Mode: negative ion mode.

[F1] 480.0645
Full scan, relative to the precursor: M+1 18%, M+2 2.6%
74.990;17 "C2H3OS-",79.956;11,95.951;29,96.959;100 "HO4S- hydrogen sulfate",116.017;3 "C4H6NOS-",121.028;34 "C7H5O2- (piece *OC(=O)c1ccccc1)",179.997;4 "C4H6NO5S-",195.974;26 "C4H6NO4S2-",227.936;5,255.233;5,259.014;3,274.990;2,358.026;4 "C10H16NO9S2- (piece *CCCC(=NOS(=O)(=O)O)SC1OC(CO)C(O)C(O)C1O)",480.065;34 "precursor"
Best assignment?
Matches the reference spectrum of Glucomalcomiin. Formula C17H23NO11S2, ion [M-H]-, structure C1(SC(CCCOC(=O)c2ccccc2)=NOS(=O)(=O)O)OC(CO)C(O)C(O)C1O. (Organic oxygen compounds > Organooxygen compounds). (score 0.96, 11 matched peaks). Elutes at 5.4 min. CE 30.

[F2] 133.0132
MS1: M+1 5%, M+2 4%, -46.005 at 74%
71.013;55 "C3H3O2- (loss of CH2O3)",72.992;16 "C2HO3- (loss of C2H4O2)",88.053;2,89.023;8 "C3H5O3- (loss of CO2)",115.003;100 "C4H3O4- (loss of H2O)",133.013;30 "precursor"
What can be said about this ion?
The ion is C4H5O5-. Elutes at 5.4 min. CE 30.

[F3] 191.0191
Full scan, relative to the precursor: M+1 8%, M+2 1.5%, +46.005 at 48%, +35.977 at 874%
57.033;13 "C3H5O-",59.012;18 "C2H3O2-",71.013;40 "C3H3O2-",83.013;13 "C4H3O2-",85.028;11 "C4H5O2-",87.008;18 "C3H3O3-",99.007;31 "C4H3O3- (loss of C2H4O4)",101.023;9 "C4H5O3- (loss of C2H2O4)",102.948;68,111.008;28 "C5H3O3- (loss of CH4O4)",112.987;100 "C4HO4- (loss of C2H6O3)",129.018;15 "C5H5O4- (loss of CH2O3)",144.865;15,146.937;19
Which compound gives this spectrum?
The ion is C6H7O7-. Elutes at 5.2 min. CE 30.

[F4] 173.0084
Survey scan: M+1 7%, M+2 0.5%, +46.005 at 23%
55.018;4 "C3H3O-",57.033;3 "C3H5O-",59.013;8 "C2H3O2- acetate or sugar cross-ring ion",71.013;81 "C3H3O2-",73.028;4 "C3H5O2- (loss of C3O4)",83.013;10 "C4H3O2- (loss of C2H2O4)",85.028;3 "C4H5O2- (loss of C2O4)",99.008;38 "C4H3O3- (loss of C2H2O3)",111.008;6 "C5H3O3- (loss of CH2O3)",112.987;79 "C4HO4- (piece *C1OC(=O)C(=O)C1=O)",115.002;3 "C4H3O4- (loss of C2H2O2)",124.987;15,142.998;100 "C5H3O5- (loss of CH2O)",173.008;15 "precursor"
Identity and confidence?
[M-H]- of Dehydroascorbic acid (C6H6O6); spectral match. O=C1OC(C(O)CO)C(=O)C1=O. Class: Organoheterocyclic compounds / Lactones. Elutes at 5.3 min. CE 30.

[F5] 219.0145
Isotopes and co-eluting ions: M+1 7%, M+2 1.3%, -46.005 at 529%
56.930;6,57.033;26 "C3H5O-",61.987;28,71.012;43 "C3H3O2-",73.028;11 "C3H5O2-",83.013;21 "C4H3O2-",85.028;29 "C4H5O2-",99.008;100 "C4H3O3-",111.008;37 "C5H3O3-",112.987;34 "C4HO4-",129.018;64 "C5H5O4- (loss of C2H2O4)",172.883;7,173.008;9 "C6H5O6- (loss of CH2O2)"
What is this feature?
The ion is C7H7O8-. Elutes at 5.4 min. CE 30.

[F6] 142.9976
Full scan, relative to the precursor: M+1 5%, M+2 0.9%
53.002;11 "C3HO- (loss of C2H2O4)",67.096;1,68.997;2 "C3HO2- (loss of C2H2O3)",71.013;34 "C3H3O2- (loss of C2O3)",80.997;2 "C4HO2- (loss of CH2O3)",96.090;1,96.992;9 "C4HO3- (loss of CH2O2)",112.987;16 "C4HO4- (loss of CH2O)",115.002;3 "C4H3O4- (loss of CO)",124.987;36,140.982;9,142.998;100 "precursor"
Which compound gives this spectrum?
The ion is C5H3O5-. Elutes at 5.3 min. CE 30.

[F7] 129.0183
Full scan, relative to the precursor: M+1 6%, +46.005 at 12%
55.018;7 "C3H3O- (loss of C2H2O3)",57.033;75 "C3H5O- (loss of C2O3)",67.018;100 "C4H3O- (loss of CH2O3)",83.013;6 "C4H3O2- (loss of CH2O2)",85.028;18 "C4H5O2- (loss of CO2)",129.018;23 "precursor"
What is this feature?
The ion is C5H5O4-. Elutes at 5.4 min. CE 30.

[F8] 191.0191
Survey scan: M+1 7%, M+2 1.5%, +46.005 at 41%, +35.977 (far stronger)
57.033;11 "C3H5O-",59.013;16 "C2H3O2-",71.013;31 "C3H3O2-",83.012;10 "C4H3O2-",85.028;11 "C4H5O2-",87.008;20 "C3H3O3-",99.008;29 "C4H3O3- (loss of C2H4O4)",101.023;6 "C4H5O3- (loss of C2H2O4)",102.948;60,111.008;29 "C5H3O3- (loss of CH4O4)",112.987;100 "C4HO4- (loss of C2H6O3)",129.018;15 "C5H5O4- (loss of CH2O3)",142.998;5 "C5H3O5- (loss of CH4O2)",146.938;16
What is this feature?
The ion is C6H7O7-. Elutes at 5.3 min. CE 30.

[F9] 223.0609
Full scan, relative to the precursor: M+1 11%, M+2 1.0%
147.044;6 "C9H7O2- (loss of C2H4O3)",149.023;66 "C8H5O3- (loss of C3H6O2)",164.047;100,179.071;3,208.037;3,223.061;15 "precursor"
Best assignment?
The ion is C11H11O5-. Class: Cinnamic acids and derivatives. Elutes at 5.4 min. CE 30.

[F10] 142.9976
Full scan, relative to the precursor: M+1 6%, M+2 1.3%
53.002;8 "C3HO- (loss of C2H2O4)",71.013;26 "C3H3O2- (loss of C2O3)",78.033;2,87.007;4 "C3H3O3- (loss of C2O2)",93.097;2,96.992;6 "C4HO3- (loss of CH2O2)",112.987;12 "C4HO4- (loss of CH2O)",115.003;2 "C4H3O4- (loss of CO)",124.987;33,140.982;8,142.998;100 "precursor"
What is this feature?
The ion is C5H3O5-. Elutes at 5.4 min. CE 30.

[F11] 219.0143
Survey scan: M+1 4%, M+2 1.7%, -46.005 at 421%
57.033;37 "C3H5O-",71.012;40 "C3H3O2-",73.028;18 "C3H5O2-",83.012;14 "C4H3O2-",85.028;20 "C4H5O2-",99.008;100 "C4H3O3-",111.008;47 "C5H3O3-",112.987;24 "C4HO4-",129.018;61 "C5H5O4- (loss of C2H2O4)",172.883;5,173.008;5 "C6H5O6- (loss of CH2O2)",213.097;34,213.122;19,219.012;5 "precursor"
Best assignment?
The ion is C7H7O8-. Elutes at 5.2 min. CE 30.

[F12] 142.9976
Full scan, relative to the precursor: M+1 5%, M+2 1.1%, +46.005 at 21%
53.002;10 "C3HO- (loss of C2H2O4)",59.013;2 "C2H3O2- (loss of C3O3)",68.997;2 "C3HO2- (loss of C2H2O3)",71.013;28 "C3H3O2- (loss of C2O3)",80.996;2 "C4HO2- (loss of CH2O3)",87.007;3 "C3H3O3- (loss of C2O2)",96.992;7 "C4HO3- (loss of CH2O2)",112.987;14 "C4HO4- (loss of CH2O)",115.002;2 "C4H3O4- (loss of CO)",124.987;35,140.982;9,142.998;100 "precursor"
Which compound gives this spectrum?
The ion is C5H3O5-. Elutes at 5.2 min. CE 30.

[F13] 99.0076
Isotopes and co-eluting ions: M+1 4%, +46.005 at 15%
53.002;2,71.013;100 "C3H3O2- (loss of CO)",99.008;13 "precursor"
Annotation?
The ion is C4H3O3-. Elutes at 5.2 min. CE 30.

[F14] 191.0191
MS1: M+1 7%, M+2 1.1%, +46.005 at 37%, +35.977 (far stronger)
57.033;11 "C3H5O-",59.013;17 "C2H3O2-",71.013;37 "C3H3O2-",83.013;11 "C4H3O2-",85.028;9 "C4H5O2-",87.007;16 "C3H3O3-",99.008;28 "C4H3O3- (loss of C2H4O4)",101.023;6 "C4H5O3- (loss of C2H2O4)",102.948;54,111.008;27 "C5H3O3- (loss of CH4O4)",112.987;100 "C4HO4- (loss of C2H6O3)",129.018;14 "C5H5O4- (loss of CH2O3)",142.998;7 "C5H3O5- (loss of CH4O2)",146.938;15
Annotation?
The ion is C6H7O7-. Elutes at 5.4 min. CE 30.

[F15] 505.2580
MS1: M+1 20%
78.958;4,152.995;24 "C3H6O5P-",227.033;6,277.217;100 "C18H29O2-",505.258;25 "precursor"
What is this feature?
lysophosphatidylglycerol; LPG 18:3; C24H43O9P; [M-H]-. Elutes at 5.3 min. CE 30.

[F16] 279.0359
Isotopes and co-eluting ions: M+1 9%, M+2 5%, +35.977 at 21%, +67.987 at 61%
57.033;6 "C3H5O-",71.012;11 "C3H3O2-",83.013;3,85.028;6 "C4H5O2-",87.008;100 "C3H3O3-",99.008;39 "C4H3O3-",105.950;3,107.853;3,111.007;21 "C5H3O3-",112.987;51 "C4HO4-",127.131;3,129.018;14 "C5H5O4-",142.998;22 "C5H3O5-",173.009;11 "C6H5O6-"
What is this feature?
The ion is C9H11O10-. Another ion of the same compound would help confirm this. Elutes at 5.3 min. CE 30.

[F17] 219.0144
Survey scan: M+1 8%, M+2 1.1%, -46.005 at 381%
57.033;35 "C3H5O-",67.018;5 "C4H3O-",68.997;4,71.013;42 "C3H3O2-",73.028;15 "C3H5O2-",83.013;15 "C4H3O2-",85.028;24 "C4H5O2-",88.987;3,99.008;100 "C4H3O3-",111.007;41 "C5H3O3-",112.987;17 "C4HO4-",129.018;64 "C5H5O4- (loss of C2H2O4)",142.998;4 "C5H3O5- (loss of C2H4O3)",219.015;6 "precursor"
What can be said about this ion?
The ion is C7H7O8-. Elutes at 5.3 min. CE 30.

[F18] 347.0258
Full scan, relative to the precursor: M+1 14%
57.033;9 "C3H5O-",59.012;3,71.013;30 "C3H3O2-",73.028;7 "C3H5O2-",83.013;9 "C4H3O2-",85.028;11 "C4H5O2-",99.008;47 "C4H3O3-",111.007;18 "C5H3O3-",112.987;71 "C4HO4-",129.018;20 "C5H5O4-",142.998;100 "C5H3O5-",145.013;8 "C5H5O5-",173.009;52 "C6H5O6-",175.024;3
Best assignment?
The ion is C12H11O12-. Elutes at 5.4 min. CE 30.

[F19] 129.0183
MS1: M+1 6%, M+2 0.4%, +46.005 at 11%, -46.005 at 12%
55.018;6 "C3H3O- (loss of C2H2O3)",57.033;61 "C3H5O- (loss of C2O3)",67.018;100 "C4H3O- (loss of CH2O3)",73.048;4,74.947;4,83.013;6 "C4H3O2- (loss of CH2O2)",85.028;8 "C4H5O2- (loss of CO2)",129.018;32 "precursor"
What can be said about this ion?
The ion is C5H5O4-. Elutes at 5.3 min. CE 30.

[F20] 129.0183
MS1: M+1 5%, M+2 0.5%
57.033;73 "C3H5O- (loss of C2O3)",67.018;100 "C4H3O- (loss of CH2O3)",85.028;7 "C4H5O2- (loss of CO2)",101.024;6 "C4H5O3- (loss of CO)",104.969;5,129.018;29 "precursor"
What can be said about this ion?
The ion is C5H5O4-. Elutes at 5.2 min. CE 30.

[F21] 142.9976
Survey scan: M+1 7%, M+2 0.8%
53.002;15 "C3HO- (loss of C2H2O4)",59.013;3 "C2H3O2- (loss of C3O3)",68.997;1,71.013;30 "C3H3O2- (loss of C2O3)",80.997;2 "C4HO2- (loss of CH2O3)",87.008;5 "C3H3O3- (loss of C2O2)",96.992;5 "C4HO3- (loss of CH2O2)",112.987;16 "C4HO4- (loss of CH2O)",115.003;1,124.987;37,140.982;7,142.998;100 "precursor"
Which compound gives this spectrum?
The ion is C5H3O5-. Elutes at 5.3 min. CE 30.

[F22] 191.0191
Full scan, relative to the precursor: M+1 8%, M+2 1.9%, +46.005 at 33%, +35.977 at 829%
57.033;17 "C3H5O-",59.013;24 "C2H3O2-",71.012;33 "C3H3O2-",83.013;14 "C4H3O2-",85.028;23 "C4H5O2-",87.008;35 "C3H3O3-",99.008;35 "C4H3O3- (loss of C2H4O4)",101.023;8 "C4H5O3- (loss of C2H2O4)",102.948;90,111.008;61 "C5H3O3- (loss of CH4O4)",112.987;100 "C4HO4- (loss of C2H6O3)",129.018;16 "C5H5O4- (loss of CH2O3)",146.938;38,191.019;8 "precursor"
What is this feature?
The ion is C6H7O7-. Elutes at 5.4 min. CE 30.

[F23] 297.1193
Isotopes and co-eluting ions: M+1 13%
67.002;16 "H3O4-",71.013;22 "C3H3O2-",76.938;14,101.024;16 "C4H5O3-",131.007;15,161.045;27 "C6H9O5-",251.113;100 "C10H19O7- (loss of CH2O2)",260.088;17
Annotation?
The ion is C11H21O9-. Elutes at 5.4 min. CE 30.

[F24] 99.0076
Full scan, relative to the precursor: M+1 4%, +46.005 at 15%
53.002;4,71.013;100 "C3H3O2- (loss of CO)",99.008;10 "precursor"
Best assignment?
The ion is C4H3O3-. Elutes at 5.3 min. CE 30.

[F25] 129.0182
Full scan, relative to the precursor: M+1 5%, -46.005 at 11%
57.033;67 "C3H5O- (loss of C2O3)",67.018;100 "C4H3O- (loss of CH2O3)",76.910;6,85.028;9 "C4H5O2- (loss of CO2)",129.018;26 "precursor"
Best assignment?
The ion is C5H5O4-. Elutes at 5.4 min. CE 30.

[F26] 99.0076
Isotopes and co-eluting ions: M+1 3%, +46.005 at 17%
71.013;100 "C3H3O2- (loss of CO)",99.007;9 "precursor"
Best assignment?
The ion is C4H3O3-. Elutes at 5.3 min. CE 30.

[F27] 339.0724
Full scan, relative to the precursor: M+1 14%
71.013;9 "C3H3O2-",115.003;20 "C4H3O4-",133.013;100 "C4H5O5-",147.044;2 "C9H7O2-",147.065;12,149.023;11 "C8H5O3-",164.047;58,179.071;6 "C10H11O3-",223.061;89 "C11H11O5-"
Which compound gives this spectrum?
[M-H]- of C15H16O9. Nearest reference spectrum Sinapoyl malate, COc1cc(C=CC(=O)OC(CC(=O)O)C(=O)O)cc(OC)c1O; the fit is partial, so an isomer is as likely. Compound class: Cinnamic acids and derivatives. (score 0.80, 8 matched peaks). Elutes at 5.4 min. CE 30.

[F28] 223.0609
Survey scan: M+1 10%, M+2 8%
147.044;5 "C9H7O2- (loss of C2H4O3)",149.023;71 "C8H5O3- (loss of C3H6O2)",164.047;100,179.070;3,208.037;4,223.061;15 "precursor"
What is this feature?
The ion is C11H11O5-. Class: Cinnamic acids and derivatives. Elutes at 5.4 min. CE 30.

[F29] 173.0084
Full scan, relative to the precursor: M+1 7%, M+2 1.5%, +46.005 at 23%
55.018;4 "C3H3O-",57.033;4 "C3H5O-",59.012;8 "C2H3O2- acetate or sugar cross-ring ion",71.013;84 "C3H3O2-",73.028;6 "C3H5O2- (loss of C3O4)",83.013;11 "C4H3O2- (loss of C2H2O4)",87.008;4 "C3H3O3- (loss of C3H2O3)",99.008;40 "C4H3O3- (loss of C2H2O3)",111.008;8 "C5H3O3- (loss of CH2O3)",112.987;88 "C4HO4- (piece *C1OC(=O)C(=O)C1=O)",115.003;5 "C4H3O4- (loss of C2H2O2)",124.987;14,142.998;100 "C5H3O5- (loss of CH2O)",173.008;18 "precursor"
Identity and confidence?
Putatively Dehydroascorbic acid (C6H6O6, [M-H]-): O=C1OC(C(O)CO)C(=O)C1=O Stereochemistry is not determined. Belongs to Lactones. Elutes at 5.4 min. CE 30.

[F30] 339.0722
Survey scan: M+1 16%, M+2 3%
71.013;12 "C3H3O2-",115.003;24 "C4H3O4-",133.013;100 "C4H5O5-",147.044;3 "C9H7O2-",149.024;16 "C8H5O3-",164.047;63,179.071;6 "C10H11O3-",223.061;88 "C11H11O5-"
Best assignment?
Formula C15H16O9, ion [M-H]-. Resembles Sinapoyl malate (Oc1c(OC)cc(C=CC(=O)OC(CC(=O)O)C(=O)O)cc1OC) but not peak for peak; possibly an isomer. Class: Phenylpropanoids and polyketides / Cinnamic acids and derivatives. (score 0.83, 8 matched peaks). Elutes at 5.4 min. CE 30.

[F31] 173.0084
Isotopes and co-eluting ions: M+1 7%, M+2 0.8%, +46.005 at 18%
55.018;4 "C3H3O-",57.033;3 "C3H5O-",59.013;8 "C2H3O2- acetate or sugar cross-ring ion",71.013;86 "C3H3O2-",73.028;6 "C3H5O2- (loss of C3O4)",83.013;10 "C4H3O2- (loss of C2H2O4)",87.008;3 "C3H3O3- (loss of C3H2O3)",99.008;42 "C4H3O3- (loss of C2H2O3)",111.008;6 "C5H3O3- (loss of CH2O3)",112.987;89 "C4HO4- (piece *C1OC(=O)C(=O)C1=O)",115.003;6 "C4H3O4- (loss of C2H2O2)",124.987;15,142.998;100 "C5H3O5- (loss of CH2O)",173.008;18 "precursor"
What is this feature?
Level 2: Dehydroascorbic acid | C6H6O6 | [M-H]- | O=C1OC(C(O)CO)C(=O)C1=O. Compound class: Lactones. Elutes at 5.3 min. CE 30.

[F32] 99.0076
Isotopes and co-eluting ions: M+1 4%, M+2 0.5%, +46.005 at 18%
71.013;100 "C3H3O2- (loss of CO)",99.008;14 "precursor"
What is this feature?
The ion is C4H3O3-. Elutes at 5.4 min. CE 30.

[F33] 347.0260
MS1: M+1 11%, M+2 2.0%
57.033;8 "C3H5O-",71.013;26 "C3H3O2-",73.028;2,83.013;8 "C4H3O2-",85.028;8 "C4H5O2-",99.008;46 "C4H3O3-",111.008;18 "C5H3O3-",112.987;72 "C4HO4-",115.003;3,129.018;19 "C5H5O4-",142.998;100 "C5H3O5-",145.013;6 "C5H5O5-",173.008;61 "C6H5O6-",218.055;6
Identity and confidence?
The ion is C12H11O12-. Elutes at 5.3 min. CE 30.

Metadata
Species: Arabidopsis thaliana
Instrument: Thermo Q Exactive HF hybrid Orbitrap
Run details: material: plant tissue; method: HILIC amide, negative mode
Project: Arabidopsis Nit1 knockout metabolomics
Accession: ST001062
